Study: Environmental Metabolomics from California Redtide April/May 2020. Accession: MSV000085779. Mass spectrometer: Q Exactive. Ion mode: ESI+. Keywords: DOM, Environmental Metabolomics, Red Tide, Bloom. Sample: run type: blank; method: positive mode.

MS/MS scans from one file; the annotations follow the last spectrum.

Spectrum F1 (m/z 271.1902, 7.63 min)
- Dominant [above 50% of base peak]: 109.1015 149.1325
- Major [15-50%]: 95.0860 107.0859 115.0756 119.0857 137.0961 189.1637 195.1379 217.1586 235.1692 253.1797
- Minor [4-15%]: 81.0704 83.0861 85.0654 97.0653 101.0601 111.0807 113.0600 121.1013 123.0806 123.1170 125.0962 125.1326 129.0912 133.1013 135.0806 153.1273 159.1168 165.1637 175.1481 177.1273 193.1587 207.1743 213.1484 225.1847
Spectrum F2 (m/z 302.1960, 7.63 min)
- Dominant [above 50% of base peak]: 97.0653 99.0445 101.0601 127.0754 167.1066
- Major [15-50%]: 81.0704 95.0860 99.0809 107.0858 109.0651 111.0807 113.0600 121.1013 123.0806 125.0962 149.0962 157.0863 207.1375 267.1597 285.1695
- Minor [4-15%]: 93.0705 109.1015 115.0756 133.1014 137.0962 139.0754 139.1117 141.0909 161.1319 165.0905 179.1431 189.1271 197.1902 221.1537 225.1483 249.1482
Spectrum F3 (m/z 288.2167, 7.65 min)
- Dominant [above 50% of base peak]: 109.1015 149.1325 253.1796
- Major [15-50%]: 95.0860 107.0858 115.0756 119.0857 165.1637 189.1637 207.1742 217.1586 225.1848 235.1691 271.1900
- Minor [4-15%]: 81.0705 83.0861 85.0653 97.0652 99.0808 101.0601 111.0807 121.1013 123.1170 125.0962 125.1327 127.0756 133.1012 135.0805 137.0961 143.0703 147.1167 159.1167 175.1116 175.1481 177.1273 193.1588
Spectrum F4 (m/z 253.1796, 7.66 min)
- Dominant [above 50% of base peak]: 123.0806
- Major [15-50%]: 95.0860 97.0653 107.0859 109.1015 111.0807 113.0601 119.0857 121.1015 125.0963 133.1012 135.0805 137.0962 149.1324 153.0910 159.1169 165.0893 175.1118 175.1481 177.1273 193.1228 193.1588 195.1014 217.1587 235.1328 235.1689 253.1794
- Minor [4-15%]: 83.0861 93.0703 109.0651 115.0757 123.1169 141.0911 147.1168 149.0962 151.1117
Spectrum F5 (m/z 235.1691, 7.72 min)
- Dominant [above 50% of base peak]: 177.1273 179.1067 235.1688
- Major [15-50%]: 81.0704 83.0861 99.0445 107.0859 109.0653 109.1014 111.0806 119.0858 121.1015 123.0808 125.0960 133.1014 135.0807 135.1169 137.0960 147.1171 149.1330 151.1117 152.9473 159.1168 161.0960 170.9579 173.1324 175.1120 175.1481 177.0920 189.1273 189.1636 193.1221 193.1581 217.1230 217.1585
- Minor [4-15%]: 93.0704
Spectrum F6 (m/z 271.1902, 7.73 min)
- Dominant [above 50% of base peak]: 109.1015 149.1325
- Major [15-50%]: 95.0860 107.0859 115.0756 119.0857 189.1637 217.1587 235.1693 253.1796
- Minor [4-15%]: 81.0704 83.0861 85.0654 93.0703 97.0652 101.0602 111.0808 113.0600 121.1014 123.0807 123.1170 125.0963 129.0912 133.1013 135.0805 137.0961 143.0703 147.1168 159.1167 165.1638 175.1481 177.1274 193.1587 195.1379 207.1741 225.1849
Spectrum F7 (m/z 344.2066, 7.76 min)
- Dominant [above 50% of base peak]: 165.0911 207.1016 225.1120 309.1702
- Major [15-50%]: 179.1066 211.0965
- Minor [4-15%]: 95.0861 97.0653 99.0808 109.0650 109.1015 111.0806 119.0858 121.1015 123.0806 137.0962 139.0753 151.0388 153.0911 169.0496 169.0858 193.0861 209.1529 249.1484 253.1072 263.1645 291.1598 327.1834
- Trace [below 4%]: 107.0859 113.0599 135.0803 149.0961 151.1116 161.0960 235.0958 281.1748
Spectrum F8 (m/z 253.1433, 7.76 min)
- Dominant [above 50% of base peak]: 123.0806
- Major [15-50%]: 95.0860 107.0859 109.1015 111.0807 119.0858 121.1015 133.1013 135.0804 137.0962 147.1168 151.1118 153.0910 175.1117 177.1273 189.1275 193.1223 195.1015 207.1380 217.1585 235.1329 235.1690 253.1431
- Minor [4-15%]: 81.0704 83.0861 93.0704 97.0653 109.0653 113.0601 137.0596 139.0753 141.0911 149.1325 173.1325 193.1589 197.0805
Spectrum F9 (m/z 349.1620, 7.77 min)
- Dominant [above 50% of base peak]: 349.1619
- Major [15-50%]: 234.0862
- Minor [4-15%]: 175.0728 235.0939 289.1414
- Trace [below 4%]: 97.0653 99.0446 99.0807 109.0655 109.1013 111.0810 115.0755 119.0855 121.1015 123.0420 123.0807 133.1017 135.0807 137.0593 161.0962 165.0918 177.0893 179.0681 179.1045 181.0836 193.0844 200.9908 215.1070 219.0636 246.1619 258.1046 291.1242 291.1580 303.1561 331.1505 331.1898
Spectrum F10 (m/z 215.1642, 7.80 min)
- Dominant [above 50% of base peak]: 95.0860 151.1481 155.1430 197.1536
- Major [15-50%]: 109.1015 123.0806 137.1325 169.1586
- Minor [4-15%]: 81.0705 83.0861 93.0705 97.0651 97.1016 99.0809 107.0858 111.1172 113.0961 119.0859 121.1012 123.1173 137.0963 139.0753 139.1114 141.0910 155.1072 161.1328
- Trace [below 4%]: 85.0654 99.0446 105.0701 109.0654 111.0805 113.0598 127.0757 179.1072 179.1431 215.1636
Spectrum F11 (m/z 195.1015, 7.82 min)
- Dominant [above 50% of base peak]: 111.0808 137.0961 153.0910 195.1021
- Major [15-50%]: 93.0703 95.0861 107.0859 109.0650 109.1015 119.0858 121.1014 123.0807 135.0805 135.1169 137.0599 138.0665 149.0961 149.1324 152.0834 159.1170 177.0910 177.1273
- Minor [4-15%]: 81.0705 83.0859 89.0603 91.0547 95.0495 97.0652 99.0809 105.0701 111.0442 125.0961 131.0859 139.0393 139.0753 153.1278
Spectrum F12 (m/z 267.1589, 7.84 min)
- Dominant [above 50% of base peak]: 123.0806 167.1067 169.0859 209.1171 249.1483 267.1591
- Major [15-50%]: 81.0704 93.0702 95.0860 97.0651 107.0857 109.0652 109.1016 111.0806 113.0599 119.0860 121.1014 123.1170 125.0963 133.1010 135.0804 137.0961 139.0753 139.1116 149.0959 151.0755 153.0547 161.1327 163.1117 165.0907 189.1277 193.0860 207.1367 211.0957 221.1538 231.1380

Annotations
F1 (271.1902): Ion formula C15H27O4+; adduct and structure open. Confidence 1.00.
Assigned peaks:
- 81.0704 C6H9+
- 83.0861 C6H11+
- 85.0654 C5H9O+
- 95.0860 C7H11+
- 97.0653 C6H9O+
- 101.0601 C5H9O2+
- 107.0859 C8H11+
- 109.1015 C8H13+
- 111.0807 C7H11O+
- 113.0600 C6H9O2+
- 115.0756 C6H11O2+
- 119.0857 C9H11+
- 123.1170 C9H15+
- 125.0962 C8H13O+
- 125.1326 C9H17+
- 129.0912 C7H13O2+
- 133.1013 C10H13+
- 135.0806 C9H11O+
- 149.1325 C11H17+
- 153.1273 C10H17O+
- 159.1168 C12H15+
- 165.1637 C12H21+
- 175.1481 C13H19+ (C2H8O4 lost)
- 177.1273 C12H17O+ (C3H10O3 lost)
- 189.1637 C14H21+ (CH6O4 lost)
- 193.1587 C13H21O+ (C2H6O3 lost)
- 195.1379 C12H19O2+ (C3H8O2 lost)
- 207.1743 C14H23O+ (CH2O2 + H2O lost)
- 213.1484 C12H21O3+ (C3H6O lost)
- 217.1586 C15H21O+ (3 H2O lost)
- 225.1847 C14H25O2+ (CH2O2 lost)
- 235.1692 C15H23O2+ (2 H2O lost)
- 253.1797 C15H25O3+ (H2O lost)
F2 (302.1960): Ion formula C15H28NO5+; adduct and structure open. Confidence 0.98.
Assigned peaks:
- 81.0704 C6H9+
- 93.0705 C7H9+
- 95.0860 C7H11+
- 97.0653 C6H9O+
- 99.0445 C5H7O2+
- 99.0809 C6H11O+
- 101.0601 C5H9O2+
- 107.0858 C8H11+
- 109.0651 C7H9O+
- 109.1015 C8H13+
- 111.0807 C7H11O+
- 113.0600 C6H9O2+
- 115.0756 C6H11O2+
- 125.0962 C8H13O+
- 127.0754 C7H11O2+
- 133.1014 C10H13+
- 139.0754 C8H11O2+
- 139.1117 C9H15O+
- 141.0909 C8H13O2+
- 149.0962 C10H13O+
- 157.0863 C8H13O3+
- 167.1066 C10H15O2+
- 179.1431 C12H19O+
- 189.1271 C13H17O+
- 197.1902 C13H25O+
- 221.1537 C14H21O2+ (CH7NO3 lost)
- 225.1483 C13H21O3+ (C2H7NO2 lost)
- 267.1597 C15H23O4+ (H2O + NH3 lost)
- 285.1695 C15H25O5+ (NH3 lost)
F3 (288.2167): Ion C15H30NO4+, likely [M+NH4]+ of C15H26O4; structure open.
Assigned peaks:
- 81.0705 C6H9+
- 83.0861 C6H11+
- 85.0653 C5H9O+
- 95.0860 C7H11+
- 97.0652 C6H9O+
- 99.0808 C6H11O+
- 101.0601 C5H9O2+
- 107.0858 C8H11+
- 109.1015 C8H13+
- 111.0807 C7H11O+
- 115.0756 C6H11O2+
- 119.0857 C9H11+
- 123.1170 C9H15+
- 125.0962 C8H13O+
- 125.1327 C9H17+
- 127.0756 C7H11O2+
- 133.1012 C10H13+
- 135.0805 C9H11O+
- 143.0703 C7H11O3+
- 147.1167 C11H15+
- 149.1325 C11H17+
- 159.1167 C12H15+
- 165.1637 C12H21+
- 175.1116 C12H15O+
- 175.1481 C13H19+
- 177.1273 C12H17O+
- 189.1637 C14H21+ (CH9NO4 lost)
- 193.1588 C13H21O+ (C2H9NO3 lost)
- 207.1742 C14H23O+ (CH7NO3 lost)
- 217.1586 C15H21O+ (H9NO3 lost)
- 225.1848 C14H25O2+ (CH5NO2 lost)
- 235.1691 C15H23O2+ (2 H2O + NH3 lost)
F4 (253.1796): Ion formula C15H25O3+; adduct and structure open.
Assigned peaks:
- 83.0861 C6H11+
- 93.0703 C7H9+
- 95.0860 C7H11+
- 97.0653 C6H9O+
- 107.0859 C8H11+
- 109.0651 C7H9O+
- 109.1015 C8H13+
- 111.0807 C7H11O+
- 113.0601 C6H9O2+
- 115.0757 C6H11O2+
- 119.0857 C9H11+
- 123.1169 C9H15+
- 125.0963 C8H13O+
- 133.1012 C10H13+
- 135.0805 C9H11O+
- 141.0911 C8H13O2+
- 147.1168 C11H15+
- 149.0962 C10H13O+
- 149.1324 C11H17+
- 151.1117 C10H15O+
- 153.0910 C9H13O2+
- 159.1169 C12H15+ (C3H10O3 lost)
- 175.1118 C12H15O+ (C3H10O2 lost)
- 175.1481 C13H19+ (C2H6O3 lost)
- 177.1273 C12H17O+ (C3H8O2 lost)
- 193.1228 C12H17O2+ (C3H8O lost)
- 193.1588 C13H21O+ (C2H4O2 lost)
- 195.1014 C11H15O3+ (C4H10 lost)
- 217.1587 C15H21O+ (2 H2O lost)
- 253.1794 precursor
F5 (235.1691): Ion formula C15H23O2+; adduct and structure open. May be an in-source fragment of F4.
Assigned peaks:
- 81.0704 C6H9+
- 83.0861 C6H11+
- 93.0704 C7H9+
- 99.0445 C5H7O2+
- 107.0859 C8H11+
- 109.0653 C7H9O+
- 109.1014 C8H13+
- 111.0806 C7H11O+
- 119.0858 C9H11+
- 125.0960 C8H13O+
- 133.1014 C10H13+
- 135.0807 C9H11O+
- 135.1169 C10H15+
- 147.1171 C11H15+ (C4H8O2 lost)
- 149.1330 C11H17+ (C4H6O2 lost)
- 151.1117 C10H15O+ (C5H8O lost)
- 159.1168 C12H15+ (C3H8O2 lost)
- 161.0960 C11H13O+ (C4H10O lost)
- 173.1324 C13H17+ (C2H6O2 lost)
- 175.1120 C12H15O+ (C3H8O lost)
- 175.1481 C13H19+ (C2H4O2 lost)
- 177.0920 C11H13O2+ (C4H10 lost)
- 177.1273 C12H17O+ (C3H6O lost)
- 179.1067 C11H15O2+ (C4H8 lost)
- 189.1273 C13H17O+ (C2H6O lost)
- 189.1636 C14H21+ (CH2O2 lost)
- 193.1221 C12H17O2+ (C3H6 lost)
- 217.1585 C15H21O+ (H2O lost)
- 235.1688 precursor
F6 (271.1902): Ion formula C15H27O4+; adduct and structure open. Confidence 1.00.
Assigned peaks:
- 81.0704 C6H9+
- 83.0861 C6H11+
- 85.0654 C5H9O+
- 93.0703 C7H9+
- 95.0860 C7H11+
- 97.0652 C6H9O+
- 101.0602 C5H9O2+
- 107.0859 C8H11+
- 109.1015 C8H13+
- 111.0808 C7H11O+
- 113.0600 C6H9O2+
- 115.0756 C6H11O2+
- 119.0857 C9H11+
- 123.1170 C9H15+
- 125.0963 C8H13O+
- 129.0912 C7H13O2+
- 133.1013 C10H13+
- 135.0805 C9H11O+
- 143.0703 C7H11O3+
- 147.1168 C11H15+
- 149.1325 C11H17+
- 159.1167 C12H15+
- 165.1638 C12H21+
- 175.1481 C13H19+ (C2H8O4 lost)
- 177.1274 C12H17O+ (C3H10O3 lost)
- 189.1637 C14H21+ (CH6O4 lost)
- 193.1587 C13H21O+ (C2H6O3 lost)
- 195.1379 C12H19O2+ (C3H8O2 lost)
- 207.1741 C14H23O+ (CH2O2 + H2O lost)
- 217.1587 C15H21O+ (3 H2O lost)
- 225.1849 C14H25O2+ (CH2O2 lost)
- 235.1693 C15H23O2+ (2 H2O lost)
F7 (344.2066): Ion C17H30NO6+, likely [M+NH4]+ of C17H26O6; structure open.
Assigned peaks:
- 95.0861 C7H11+
- 97.0653 C6H9O+
- 99.0808 C6H11O+
- 109.0650 C7H9O+
- 109.1015 C8H13+
- 111.0806 C7H11O+
- 119.0858 C9H11+
- 139.0753 C8H11O2+
- 151.0388 C8H7O3+
- 153.0911 C9H13O2+
- 165.0911 C10H13O2+
- 169.0496 C8H9O4+
- 169.0858 C9H13O3+
- 179.1066 C11H15O2+
- 211.0965 C11H15O4+
- 225.1120 C12H17O4+
- 249.1484 C15H21O3+ (C2H9NO3 lost)
- 263.1645 C16H23O3+ (CH7NO3 lost)
- 291.1598 C17H23O4+ (2 H2O + NH3 lost)
- 309.1702 C17H25O5+ (H2O + NH3 lost)
F8 (253.1433): Ion formula C14H21O4+; adduct and structure open.
Assigned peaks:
- 81.0704 C6H9+
- 83.0861 C6H11+
- 93.0704 C7H9+
- 95.0860 C7H11+
- 97.0653 C6H9O+
- 107.0859 C8H11+
- 109.0653 C7H9O+
- 109.1015 C8H13+
- 111.0807 C7H11O+
- 113.0601 C6H9O2+
- 119.0858 C9H11+
- 133.1013 C10H13+
- 135.0804 C9H11O+
- 137.0596 C8H9O2+
- 139.0753 C8H11O2+
- 141.0911 C8H13O2+
- 147.1168 C11H15+
- 149.1325 C11H17+
- 151.1118 C10H15O+
- 153.0910 C9H13O2+
- 173.1325 C13H17+ (CH4O4 lost)
- 175.1117 C12H15O+ (C2H6O3 lost)
- 177.1273 C12H17O+ (C2H4O3 lost)
- 189.1275 C13H17O+ (CH2O2 + H2O lost)
- 193.1223 C12H17O2+ (C2H4O2 lost)
- 195.1015 C11H15O3+ (C3H6O lost)
- 207.1380 C13H19O2+ (CH2O2 lost)
- 235.1329 C14H19O3+ (H2O lost)
- 253.1431 precursor
F9 (349.1620): Ion C17H26NaO6+, likely [M+Na]+ of C17H26O6; structure open.
Assigned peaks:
- 97.0653 C6H9O+
- 109.0655 C7H9O+
- 115.0755 C6H11O2+
- 175.0728 C9H12NaO2+
- 193.0844 C9H14NaO3+
- 215.1070 C14H15O2+
- 219.0636 C10H12NaO4+
- 234.0862 C11H15NaO4+•
- 235.0939 C11H16NaO4+
- 289.1414 C15H22NaO4+ (C2H4O2 lost)
- 291.1580 C15H24NaO4+ (C2H2O2 lost)
- 349.1619 precursor
F10 (215.1642): Ion C12H23O3+, likely [M+H]+ of C12H22O3; structure open.
Assigned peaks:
- 81.0705 C6H9+
- 83.0861 C6H11+
- 93.0705 C7H9+
- 95.0860 C7H11+
- 97.0651 C6H9O+
- 97.1016 C7H13+
- 99.0809 C6H11O+
- 107.0858 C8H11+
- 109.1015 C8H13+
- 111.1172 C8H15+
- 113.0961 C7H13O+
- 119.0859 C9H11+ (C3H12O3 lost)
- 123.1173 C9H15+ (C3H8O3 lost)
- 137.1325 C10H17+ (C2H6O3 lost)
- 139.1114 C9H15O+ (C3H8O2 lost)
- 141.0910 C8H13O2+ (C4H10O lost)
- 151.1481 C11H19+ (CH2O2 + H2O lost)
- 155.1072 C9H15O2+ (C3H8O lost)
- 155.1430 C10H19O+ (C2H4O2 lost)
- 161.1328 C12H17+ (3 H2O lost)
- 169.1586 C11H21O+ (CH2O2 lost)
- 197.1536 C12H21O2+ (H2O lost)
- 215.1636 precursor
F11 (195.1015): Ion formula C11H15O3+; adduct and structure open. Confidence 1.00.
Assigned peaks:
- 81.0705 C6H9+
- 83.0859 C6H11+
- 91.0547 C7H7+
- 93.0703 C7H9+
- 95.0495 C6H7O+
- 95.0861 C7H11+
- 97.0652 C6H9O+ (C5H6O2 lost)
- 99.0809 C6H11O+ (C5H4O2 lost)
- 105.0701 C8H9+ (C3H6O3 lost)
- 107.0859 C8H11+ (C3H4O3 lost)
- 109.0650 C7H9O+ (C4H6O2 lost)
- 109.1015 C8H13+ (C3H2O3 lost)
- 111.0442 C6H7O2+ (C5H8O lost)
- 111.0808 C7H11O+ (C4H4O2 lost)
- 119.0858 C9H11+ (C2H4O3 lost)
- 125.0961 C8H13O+ (C3H2O2 lost)
- 131.0859 C10H11+ (CH2O2 + H2O lost)
- 135.0805 C9H11O+ (C2H4O2 lost)
- 137.0599 C8H9O2+ (C3H6O lost)
- 139.0393 C7H7O3+ (C4H8 lost)
- 139.0753 C8H11O2+ (C3H4O lost)
- 149.0961 C10H13O+ (CH2O2 lost)
- 152.0834 C9H12O2+•
- 153.0910 C9H13O2+ (C2H2O lost)
- 177.0910 C11H13O2+ (H2O lost)
- 195.1021 precursor
F12 (267.1589): Ion formula C15H23O4+; adduct and structure open.
Assigned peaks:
- 81.0704 C6H9+
- 93.0702 C7H9+
- 95.0860 C7H11+
- 97.0651 C6H9O+
- 107.0857 C8H11+
- 109.0652 C7H9O+
- 109.1016 C8H13+
- 111.0806 C7H11O+
- 113.0599 C6H9O2+
- 119.0860 C9H11+
- 123.1170 C9H15+
- 125.0963 C8H13O+
- 133.1010 C10H13+
- 135.0804 C9H11O+
- 139.0753 C8H11O2+
- 139.1116 C9H15O+
- 149.0959 C10H13O+
- 151.0755 C9H11O2+
- 153.0547 C8H9O3+
- 161.1327 C12H17+
- 163.1117 C11H15O+
- 165.0907 C10H13O2+
- 167.1067 C10H15O2+
- 169.0859 C9H13O3+ (C6H10O lost)
- 189.1277 C13H17O+ (C2H6O3 lost)
- 193.0860 C11H13O3+ (C4H10O lost)
- 209.1171 C12H17O3+ (C3H6O lost)
- 221.1538 C14H21O2+ (CH2O2 lost)
- 231.1380 C15H19O2+ (2 H2O lost)
- 267.1591 precursor
